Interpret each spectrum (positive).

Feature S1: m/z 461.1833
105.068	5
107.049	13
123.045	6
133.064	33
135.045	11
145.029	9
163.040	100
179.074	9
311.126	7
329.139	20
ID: Ion C24H29O9+, likely [M+H]+ of C24H28O9; structure open. Likely class: Diarylheptanoids. Confidence 0.95. Elutes at 2.3 min.
Candidates for C24H28O9 [M+H]+, with the chance of each: O=C(C=Cc1ccc(O)c(O)c1)CC(CCc1ccc(O)cc1)OC1OCC(O)C(O)C1O (in silico): 0.15 | not listed: 0.85
Assigned peaks: 107.049 = C7H7O+ | 123.045 = C7H7O2+ | 133.064 = C9H9O+ | 135.045 = C8H7O2+ | 145.029 = C9H5O2+ | 163.040 = C9H7O3+ | 311.126 = C19H19O4+ | 329.139 = C19H21O5+

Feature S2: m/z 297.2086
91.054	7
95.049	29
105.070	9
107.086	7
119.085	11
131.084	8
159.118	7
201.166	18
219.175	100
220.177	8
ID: The ion is C17H29O4+. Confidence 0.99. Elutes at 3.0 min.
Assigned peaks: 91.054 = C7H7+ | 95.049 = C6H7O+ | 105.070 = C8H9+ | 107.086 = C8H11+ | 119.085 = C9H11+ | 131.084 = C10H11+ | 159.118 = C12H15+ | 219.175 = C15H23O+

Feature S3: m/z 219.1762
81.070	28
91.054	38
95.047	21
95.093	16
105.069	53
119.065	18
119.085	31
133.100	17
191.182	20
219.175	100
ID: The ion is C15H23O+. Confidence 0.97. Elutes at 3.0 min.
Assigned peaks: 81.070 = C6H9+ | 91.054 = C7H7+ | 105.069 = C8H9+ | 119.085 = C9H11+ | 133.100 = C10H13+ | 219.175 = C15H23O+ precursor

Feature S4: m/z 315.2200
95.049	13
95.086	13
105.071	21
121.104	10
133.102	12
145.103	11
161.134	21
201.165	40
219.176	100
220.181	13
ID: Ion C17H31O5+, likely [M+H]+ of C17H30O5; structure open. Likely class: Prenol lipids. Confidence 0.92. Elutes at 3.1 min.
Assigned peaks: 95.049 = C6H7O+ | 95.086 = C7H11+ | 105.071 = C8H9+ | 133.102 = C10H13+ | 145.103 = C11H13+ | 161.134 = C12H17+ | 201.165 = C15H21+ | 219.176 = C15H23O+

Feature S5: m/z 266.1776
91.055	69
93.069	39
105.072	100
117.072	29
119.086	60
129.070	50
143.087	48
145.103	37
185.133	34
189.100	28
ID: The ion is C15H24NO3+. Confidence 0.98. Elutes at 3.1 min.
Assigned peaks: 91.055 = C7H7+ | 93.069 = C7H9+ | 105.072 = C8H9+ | 117.072 = C9H9+ | 119.086 = C9H11+ | 129.070 = C10H9+ | 143.087 = C11H11+ | 145.103 = C11H13+ | 185.133 = C14H17+

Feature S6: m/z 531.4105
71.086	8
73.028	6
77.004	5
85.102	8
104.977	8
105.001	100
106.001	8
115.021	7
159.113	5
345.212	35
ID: Ion C30H59O5S+, likely [M+H]+ of C30H58O5S; structure open. Likely class: Carboxylic acids and derivatives. Confidence 0.95. Elutes at 5.8 min.
Candidates for C30H58O5S [M+H]+, with the chance of each: Didodecyl 3,3'-sulphinylbispropionate, CCCCCCCCCCCCOC(=O)CC[S+]([O-])CCC(=O)OCCCCCCCCCCCC: 0.30 | CCCCCCCCCCCCOC(=O)CCSCCC(=O)OCCCCCCC(O)CCCCC: 0.04 | CCCCCCCCCCCCOC(=O)CCSCC(O)C(=O)OCCCCCCCCCCCC: 0.03 | CCCCCCCCCCCCOC(=O)CCSCCC(=O)OCCCCCCCCCCCCO (in silico): 0.03 | not listed: 0.60
Assigned peaks: 71.086 = C5H11+ | 73.028 = C3H5O2+ | 85.102 = C6H13+ | 105.001 = C3H5O2S+ | 115.021 = C5H7OS+ | 345.212 = C18H33O4S+

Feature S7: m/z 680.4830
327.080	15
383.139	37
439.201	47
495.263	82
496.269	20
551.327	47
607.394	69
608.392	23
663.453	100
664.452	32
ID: The ion is C42H67NO4P+. Likely class: Organic phosphoric acids and derivatives. Confidence 0.94. Elutes at 6.9 min.
Assigned peaks: 383.139 = C22H24O4P+ | 439.201 = C26H32O4P+ | 495.263 = C30H40O4P+ | 551.327 = C34H48O4P+ | 607.394 = C38H56O4P+ | 608.392 = C37H55NO4P+ | 663.453 = C42H64O4P+ | 664.452 = C41H63NO4P+

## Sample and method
Mass spectrometer: Maxis II HD Bruker q-TOF
Study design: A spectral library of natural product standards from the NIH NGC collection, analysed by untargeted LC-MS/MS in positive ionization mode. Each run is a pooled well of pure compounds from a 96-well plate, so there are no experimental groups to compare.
Preparation in this study: Pooled pure compounds per plate column, analysed by LC-ESI-MS/MS on a Maxis II HD Bruker q-TOF in positive mode with one LC method.
Sample metadata: run type: standard
Study: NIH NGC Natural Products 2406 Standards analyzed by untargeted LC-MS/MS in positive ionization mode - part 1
